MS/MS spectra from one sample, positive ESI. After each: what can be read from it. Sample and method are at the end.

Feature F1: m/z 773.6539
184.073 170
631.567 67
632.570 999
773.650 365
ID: Lipid SM 39:1;O2 (C44H89N2O6P, [M+H]+); chains and positions are not fixed. RT 7.6 min.
Peak formulas, by exact mass: 184.073: C5H15NO4P+ | 632.570: C37H79NO4P+ | 773.650: precursor

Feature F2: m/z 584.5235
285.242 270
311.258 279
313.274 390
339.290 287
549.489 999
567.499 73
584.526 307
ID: Level 3: DG 32:1 | C35H66O5 | [M+NH4]+. RT 7.5 min.
Peak formulas, by exact mass: 285.242: C17H33O3+ | 311.258: C19H35O3+ | 313.274: C19H37O3+ | 339.290: C21H39O3+ | 549.489: C35H65O4+ | 567.499: C35H67O5+ | 584.526: precursor

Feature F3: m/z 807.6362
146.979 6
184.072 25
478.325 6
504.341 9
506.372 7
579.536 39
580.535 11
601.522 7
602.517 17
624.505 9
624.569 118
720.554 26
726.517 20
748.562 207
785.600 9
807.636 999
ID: Lipid SM 40:2;O2 (C45H89N2O6P, [M+Na]+); chains and positions are not fixed. RT 7.3 min.
Peak formulas, by exact mass: 624.505: C35H72NNaO4P+ | 748.562: C42H80NNaO6P+ | 807.636: precursor

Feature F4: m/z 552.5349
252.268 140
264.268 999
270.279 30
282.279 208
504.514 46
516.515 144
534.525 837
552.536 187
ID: Lipid: Cer 18:1;O2/17:0 (C35H69NO3, [M+H]+). RT 7.1 min.
Peak formulas, by exact mass: 252.268: C17H34N+ | 264.268: C18H34N+ | 282.279: C18H36NO+ | 504.514: C34H66NO+ | 516.515: C35H66NO+ | 534.525: C35H68NO2+ | 552.536: precursor

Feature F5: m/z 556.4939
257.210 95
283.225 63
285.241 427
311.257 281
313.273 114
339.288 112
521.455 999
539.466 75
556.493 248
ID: [M+NH4]+ of DG 30:1, C33H62O5 (rule-based lipid annotation). RT 6.9 min.
Peak formulas, by exact mass: 257.210: C15H29O3+ | 283.225: C17H31O3+ | 285.241: C17H33O3+ | 311.257: C19H35O3+ | 313.273: C19H37O3+ | 339.288: C21H39O3+ | 521.455: C33H61O4+ | 539.466: C33H63O5+ | 556.493: precursor

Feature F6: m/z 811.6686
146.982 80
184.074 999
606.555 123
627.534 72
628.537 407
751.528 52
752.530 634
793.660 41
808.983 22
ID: Lipid SM 42:3;O2 (C47H91N2O6P, [M+H]+); chains and positions are not fixed. RT 7.3 min.
Peak formulas, by exact mass: 184.074: C5H15NO4P+ | 606.555: C35H77NO4P+ | 793.660: C47H90N2O5P+

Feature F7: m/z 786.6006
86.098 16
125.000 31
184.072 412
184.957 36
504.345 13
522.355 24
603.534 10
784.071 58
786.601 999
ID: [M+H]+ of PC 36:2, C44H84NO8P (rule-based lipid annotation). RT 7.0 min.
Peak formulas, by exact mass: 125.000: C2H6O4P+ | 184.072: C5H15NO4P+ | 522.355: C26H53NO7P+ | 786.601: precursor

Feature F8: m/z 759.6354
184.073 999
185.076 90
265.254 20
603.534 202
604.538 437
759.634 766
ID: SM 38:1;O2, C43H87N2O6P, [M+H]+; sphingomyelin by its class-specific fragments. RT 7.0 min.
Peak formulas, by exact mass: 184.073: C5H15NO4P+ | 759.634: precursor

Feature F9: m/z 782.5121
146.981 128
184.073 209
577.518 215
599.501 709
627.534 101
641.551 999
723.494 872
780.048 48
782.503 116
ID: No annotation. RT 7.0 min.

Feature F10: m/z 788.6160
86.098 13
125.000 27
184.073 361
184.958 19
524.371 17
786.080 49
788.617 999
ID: Lipid: PC 36:1 (C44H86NO8P, [M+H]+). RT 7.3 min.
Peak formulas, by exact mass: 125.000: C2H6O4P+ | 184.073: C5H15NO4P+ | 524.371: C26H55NO7P+ | 788.617: precursor

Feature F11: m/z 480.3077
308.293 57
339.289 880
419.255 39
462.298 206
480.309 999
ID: LPE 18:1, C23H46NO7P, [M+H]+; lysophosphatidylethanolamine by its class-specific fragments. RT 6.9 min.
Peak formulas, by exact mass: 308.293: C20H38NO+ | 339.289: C21H39O3+ | 419.255: C21H40O6P+ | 462.298: C23H45NO6P+ | 480.309: precursor

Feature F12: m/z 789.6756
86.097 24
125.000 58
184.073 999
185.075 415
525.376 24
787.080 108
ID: Not annotated. RT 7.4 min.

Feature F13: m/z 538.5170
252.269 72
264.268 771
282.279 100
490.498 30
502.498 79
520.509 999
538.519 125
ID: Fragments are those of a ceramide. Mass fits Cer 18:1;O2/16:0, C34H67NO3, as [M+H]+. RT 6.9 min.
Peak formulas, by exact mass: 252.269: C17H34N+ | 264.268: C18H34N+ | 282.279: C18H36NO+ | 502.498: C34H64NO+ | 520.509: C34H66NO2+ | 538.519: precursor

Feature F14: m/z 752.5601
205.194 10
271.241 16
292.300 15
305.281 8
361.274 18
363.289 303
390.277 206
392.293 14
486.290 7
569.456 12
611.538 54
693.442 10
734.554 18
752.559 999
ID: Likely formula C43H78NO7P ([M+H]+, ion C43H79NO7P+). Class: Glycerophospholipids. RT 7.2 min.
Peak formulas, by exact mass: 271.241: C20H31+ | 292.300: C20H38N+ | 361.274: C23H37O3+ | 363.289: C23H39O3+ | 611.538: C41H71O3+ | 752.559: precursor

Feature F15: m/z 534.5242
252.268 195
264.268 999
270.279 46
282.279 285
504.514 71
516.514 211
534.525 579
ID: Ion formula C35H68NO2+; adduct and structure open. Class: Sphingolipids. RT 7.1 min.
Peak formulas, by exact mass: 252.268: C17H34N+ | 264.268: C18H34N+ | 270.279: C17H36NO+ | 282.279: C18H36NO+ | 504.514: C34H66NO+ | 516.514: C35H66NO+ | 534.525: precursor

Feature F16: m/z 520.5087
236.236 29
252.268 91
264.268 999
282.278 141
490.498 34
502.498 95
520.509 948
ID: Ion formula C34H66NO2+; adduct and structure open. Class: Sphingolipids. RT 6.9 min.
Peak formulas, by exact mass: 252.268: C17H34N+ | 264.268: C18H34N+ | 282.278: C18H36NO+ | 502.498: C34H64NO+ | 520.509: precursor

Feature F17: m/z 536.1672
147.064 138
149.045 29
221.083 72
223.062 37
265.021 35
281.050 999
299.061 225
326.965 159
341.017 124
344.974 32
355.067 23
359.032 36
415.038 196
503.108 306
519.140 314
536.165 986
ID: No confident match or formula. RT 6.9 min.

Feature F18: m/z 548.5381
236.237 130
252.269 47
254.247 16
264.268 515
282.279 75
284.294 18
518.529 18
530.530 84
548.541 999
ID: Fragments are those of a ceramide. Mass fits Cer 18:1;O2/18:0, C36H71NO3, as [M+H-H2O]+. Double-bond positions are not determined. RT 7.5 min.
Peak formulas, by exact mass: 236.237: C16H30N+ | 252.269: C17H34N+ | 264.268: C18H34N+ | 282.279: C18H36NO+ | 530.530: C36H68NO+ | 548.541: precursor

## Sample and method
Organism: Homo sapiens
Genotype: GCKR P446L variant overexpression
Medium: delipidated serum DMEM
Strain: Huh7 Lok cell line
Dose: 200 uM
Time: 24 h
Treatment: oleic acid
Material: cells
Method: QTOF positive mode
Project: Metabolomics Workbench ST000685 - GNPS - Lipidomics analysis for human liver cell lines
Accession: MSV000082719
